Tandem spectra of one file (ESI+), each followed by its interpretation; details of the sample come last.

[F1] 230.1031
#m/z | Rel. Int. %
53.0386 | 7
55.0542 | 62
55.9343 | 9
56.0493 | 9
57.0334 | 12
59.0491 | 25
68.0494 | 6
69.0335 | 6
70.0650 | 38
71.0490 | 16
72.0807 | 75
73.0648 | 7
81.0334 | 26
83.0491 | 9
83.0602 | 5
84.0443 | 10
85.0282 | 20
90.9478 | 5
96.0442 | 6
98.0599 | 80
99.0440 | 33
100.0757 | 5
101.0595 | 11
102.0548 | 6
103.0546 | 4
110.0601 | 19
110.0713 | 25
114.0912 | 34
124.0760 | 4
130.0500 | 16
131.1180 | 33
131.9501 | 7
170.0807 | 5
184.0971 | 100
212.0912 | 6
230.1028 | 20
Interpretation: The ion is C10H16NO5+. (p = 0.99). tR 1.7 min.
Assigned peaks: 53.0386 C4H5+ | 55.0542 C4H7+ | 56.0493 C3H6N+ | 57.0334 C3H5O+ | 59.0491 C3H7O+ | 68.0494 C4H6N+ | 69.0335 C4H5O+ | 70.0650 C4H8N+ | 71.0490 C4H7O+ | 72.0807 C4H10N+ | 73.0648 C4H9O+ | 81.0334 C5H5O+ | 83.0491 C5H7O+ | 84.0443 C4H6NO+ | 85.0282 C4H5O2+ | 96.0442 C5H6NO+ | 98.0599 C5H8NO+ | 99.0440 C5H7O2+ | 100.0757 C5H10NO+ | 101.0595 C5H9O2+ | 102.0548 C4H8NO2+ | 103.0546 C8H7+ | 110.0601 C6H8NO+ | 114.0912 C6H12NO+ | 124.0760 C7H10NO+ | 130.0500 C5H8NO3+ | 170.0807 C8H12NO3+ loss of C2H4O2 | 184.0971 C9H14NO3+ loss of CH2O2 | 212.0912 C10H14NO4+ loss of H2O | 230.1028 precursor

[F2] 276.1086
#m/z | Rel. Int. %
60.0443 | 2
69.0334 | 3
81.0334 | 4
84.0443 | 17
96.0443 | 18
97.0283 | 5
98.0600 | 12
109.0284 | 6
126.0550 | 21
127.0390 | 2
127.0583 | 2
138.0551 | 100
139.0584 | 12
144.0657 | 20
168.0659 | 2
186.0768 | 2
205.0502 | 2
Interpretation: The ion is C11H18NO7+. (p = 1.00). tR 1.7 min.
Assigned peaks: 84.0443 C4H6NO+ | 96.0443 C5H6NO+ | 97.0283 C5H5O2+ | 98.0600 C5H8NO+ | 109.0284 C6H5O2+ | 126.0550 C6H8NO2+ | 138.0551 C7H8NO2+ | 144.0657 C6H10NO3+

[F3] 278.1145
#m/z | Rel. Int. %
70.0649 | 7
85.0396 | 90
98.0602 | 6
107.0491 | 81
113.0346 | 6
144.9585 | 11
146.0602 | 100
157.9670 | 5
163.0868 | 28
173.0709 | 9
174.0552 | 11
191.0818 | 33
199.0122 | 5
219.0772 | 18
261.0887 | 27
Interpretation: Ion C13H16N3O4+, likely [M+H]+ of C13H15N3O4; structure open. Likely class: Carboxylic acids and derivatives. (p = 0.81). tR 1.6 min.
Ranked candidates for C13H15N3O4 [M+H]+: NC(=O)CC1NC(=O)C(Cc2ccc(O)cc2)NC1=O (in silico): 18% | other: 82%
Assigned peaks: 70.0649 C4H8N+ | 85.0396 C3H5N2O+ | 98.0602 C5H8NO+ | 107.0491 C7H7O+ | 113.0346 C4H5N2O2+ | 146.0602 C9H8NO+ | 163.0868 C9H11N2O+ | 173.0709 C10H9N2O+ | 174.0552 C10H8NO2+ | 191.0818 C10H11N2O2+ loss of C3H5NO2 | 219.0772 C11H11N2O3+ loss of C2H5NO

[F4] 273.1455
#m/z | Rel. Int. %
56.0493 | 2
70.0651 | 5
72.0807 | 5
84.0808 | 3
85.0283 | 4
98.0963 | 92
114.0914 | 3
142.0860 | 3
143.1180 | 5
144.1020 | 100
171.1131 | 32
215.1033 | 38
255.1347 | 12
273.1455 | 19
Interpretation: Ion C12H21N2O5+, likely [M+H]+ of C12H20N2O5; structure open. Likely class: Carboxylic acids and derivatives. (p = 0.73). tR 1.6 min.
Assigned peaks: 70.0651 C4H8N+ | 72.0807 C4H10N+ | 85.0283 C4H5O2+ | 98.0963 C6H12N+ | 143.1180 C7H15N2O+ | 144.1020 C7H14NO2+ | 171.1131 C8H15N2O2+ | 215.1033 C9H15N2O4+ loss of C3H6O | 255.1347 C12H19N2O4+ loss of H2O | 273.1455 precursor

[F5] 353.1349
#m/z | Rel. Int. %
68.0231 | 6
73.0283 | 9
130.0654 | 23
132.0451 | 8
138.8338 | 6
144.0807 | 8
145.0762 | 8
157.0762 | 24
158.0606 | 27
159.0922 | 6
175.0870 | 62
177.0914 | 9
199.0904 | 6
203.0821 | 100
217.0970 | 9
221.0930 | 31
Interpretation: Ion C16H21N2O7+, likely [M+H]+ of C16H20N2O7; structure open. (p = 0.97). tR 1.6 min.
Assigned peaks: 73.0283 C3H5O2+ | 130.0654 C9H8N+ | 132.0451 C8H6NO+ | 144.0807 C10H10N+ | 145.0762 C9H9N2+ | 157.0762 C10H9N2+ | 158.0606 C10H8NO+ | 159.0922 C10H11N2+ | 175.0870 C10H11N2O+ | 203.0821 C11H11N2O2+ | 217.0970 C12H13N2O2+ | 221.0930 C11H13N2O3+

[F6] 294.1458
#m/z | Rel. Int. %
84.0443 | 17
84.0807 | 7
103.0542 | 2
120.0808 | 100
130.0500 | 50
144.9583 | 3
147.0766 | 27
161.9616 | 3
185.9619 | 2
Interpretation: [M+H]+ of C14H19N3O4. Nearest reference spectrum Phe-Gln, NC(=O)CCC(NC(=O)C(N)Cc1ccccc1)C(=O)O; the fit is partial, so an isomer is as likely. Class: Organic acids and derivatives > Carboxylic acids and derivatives. tR 1.6 min.
Assigned peaks: 84.0443 C4H6NO+ | 120.0808 C8H10N+ | 130.0500 C5H8NO3+ | 147.0766 C5H11N2O3+

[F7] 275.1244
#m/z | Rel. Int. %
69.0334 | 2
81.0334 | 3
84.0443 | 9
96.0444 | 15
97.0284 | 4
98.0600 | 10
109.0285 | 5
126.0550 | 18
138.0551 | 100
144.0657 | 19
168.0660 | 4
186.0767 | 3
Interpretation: The ion is C11H19N2O6+. Likely class: Organooxygen compounds. (p = 0.98). tR 1.7 min.
Assigned peaks: 84.0443 C4H6NO+ | 96.0444 C5H6NO+ | 98.0600 C5H8NO+ | 109.0285 C6H5O2+ | 126.0550 C6H8NO2+ | 138.0551 C7H8NO2+ | 144.0657 C6H10NO3+

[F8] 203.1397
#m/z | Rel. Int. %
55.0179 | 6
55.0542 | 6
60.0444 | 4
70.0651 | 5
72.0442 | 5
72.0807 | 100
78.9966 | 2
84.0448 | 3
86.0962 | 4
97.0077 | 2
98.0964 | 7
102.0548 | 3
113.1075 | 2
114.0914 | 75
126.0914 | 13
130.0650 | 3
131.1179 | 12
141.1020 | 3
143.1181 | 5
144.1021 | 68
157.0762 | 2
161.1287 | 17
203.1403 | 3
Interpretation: Ion C9H19N2O3+, likely [M+H]+ of C9H18N2O3; structure open. Likely class: Carboxylic acids and derivatives. (p = 0.98). tR 1.6 min.
Ranked candidates for C9H18N2O3 [M+H]+: CC(=O)NCCCCNC(=O)C(C)O (in silico): 14% | other: 86%
Assigned peaks: 55.0179 C3H3O+ | 55.0542 C4H7+ | 60.0444 C2H6NO+ | 70.0651 C4H8N+ | 72.0442 C3H6NO+ | 72.0807 C4H10N+ | 86.0962 C5H12N+ | 98.0964 C6H12N+ | 114.0914 C6H12NO+ loss of C3H7NO2 | 126.0914 C7H12NO+ loss of C2H7NO2 | 131.1179 C6H15N2O+ loss of C3H4O2 | 143.1181 C7H15N2O+ loss of C2H4O2 | 144.1021 C7H14NO2+ loss of C2H5NO | 161.1287 C7H17N2O2+ loss of C2H2O | 203.1403 precursor

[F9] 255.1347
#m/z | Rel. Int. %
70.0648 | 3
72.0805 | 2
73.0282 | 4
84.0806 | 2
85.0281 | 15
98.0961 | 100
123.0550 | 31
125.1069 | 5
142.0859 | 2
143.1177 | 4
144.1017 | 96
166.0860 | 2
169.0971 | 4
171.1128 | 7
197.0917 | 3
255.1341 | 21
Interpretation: The ion is C12H19N2O4+. Likely class: Carboxylic acids and derivatives. (p = 0.94). tR 1.6 min.
Assigned peaks: 73.0282 C3H5O2+ | 85.0281 C4H5O2+ | 98.0961 C6H12N+ | 123.0550 C6H7N2O+ | 125.1069 C7H13N2+ | 144.1017 C7H14NO2+ | 169.0971 C8H13N2O2+ loss of C4H6O2 | 171.1128 C8H15N2O2+ loss of C4H4O2 | 255.1341 precursor

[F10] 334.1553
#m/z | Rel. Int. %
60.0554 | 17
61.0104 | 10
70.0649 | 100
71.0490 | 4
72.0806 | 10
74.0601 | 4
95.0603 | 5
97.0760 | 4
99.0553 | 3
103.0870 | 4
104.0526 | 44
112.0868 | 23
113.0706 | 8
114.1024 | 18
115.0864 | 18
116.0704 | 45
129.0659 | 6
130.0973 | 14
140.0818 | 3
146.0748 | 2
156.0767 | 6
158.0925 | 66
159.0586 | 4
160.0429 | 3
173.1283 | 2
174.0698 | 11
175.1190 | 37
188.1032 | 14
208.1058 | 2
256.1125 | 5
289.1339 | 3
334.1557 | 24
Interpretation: Ion C12H24N5O4S+, likely [M+H]+ of C12H23N5O4S; structure open. Likely class: Carboxylic acids and derivatives. (p = 0.99). tR 1.7 min.
Assigned peaks: 61.0104 C2H5S+ | 70.0649 C4H8N+ | 72.0806 C4H10N+ | 74.0601 C3H8NO+ | 95.0603 C5H7N2+ | 97.0760 C5H9N2+ | 104.0526 C4H10NS+ | 112.0868 C5H10N3+ | 113.0706 C5H9N2O+ | 114.1024 C5H12N3+ | 115.0864 C5H11N2O+ | 116.0704 C5H10NO2+ | 129.0659 C5H9N2O2+ | 130.0973 C5H12N3O+ | 156.0767 C6H10N3O2+ | 158.0925 C6H12N3O2+ | 174.0698 C6H12N3OS+ | 175.1190 C6H15N4O2+ | 188.1032 C7H14N3O3+ | 256.1125 C11H18N3O2S+ loss of CH6N2O2 | 334.1557 precursor

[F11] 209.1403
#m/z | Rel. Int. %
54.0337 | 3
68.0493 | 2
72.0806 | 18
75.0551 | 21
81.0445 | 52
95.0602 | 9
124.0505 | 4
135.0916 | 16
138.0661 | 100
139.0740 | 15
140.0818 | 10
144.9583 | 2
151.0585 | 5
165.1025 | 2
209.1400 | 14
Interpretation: Tentative composition C10H17N4O+. (p = 0.89). tR 1.6 min.
Assigned peaks: 72.0806 C4H10N+ | 75.0551 C2H7N2O+ | 81.0445 C4H5N2+ | 95.0602 C5H7N2+ | 135.0916 C8H11N2+ loss of C2H6N2O | 138.0661 C6H8N3O+ loss of C4H9N | 139.0740 C6H9N3O+• | 140.0818 C6H10N3O+ loss of C4H7N | 209.1400 precursor

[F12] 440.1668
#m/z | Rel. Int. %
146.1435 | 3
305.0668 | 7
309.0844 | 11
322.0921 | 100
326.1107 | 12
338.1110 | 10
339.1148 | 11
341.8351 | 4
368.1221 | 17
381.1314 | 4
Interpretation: No confident match or formula. tR 1.5 min.

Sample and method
Source: Burkholderia
MS platform: Orbitrap ID-X
Study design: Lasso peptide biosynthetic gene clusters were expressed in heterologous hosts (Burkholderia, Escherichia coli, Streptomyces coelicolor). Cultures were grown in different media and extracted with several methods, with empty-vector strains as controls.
Extract: butanol
Method: Orbitrap ID-X LC-MS/MS
Medium: M20
Project: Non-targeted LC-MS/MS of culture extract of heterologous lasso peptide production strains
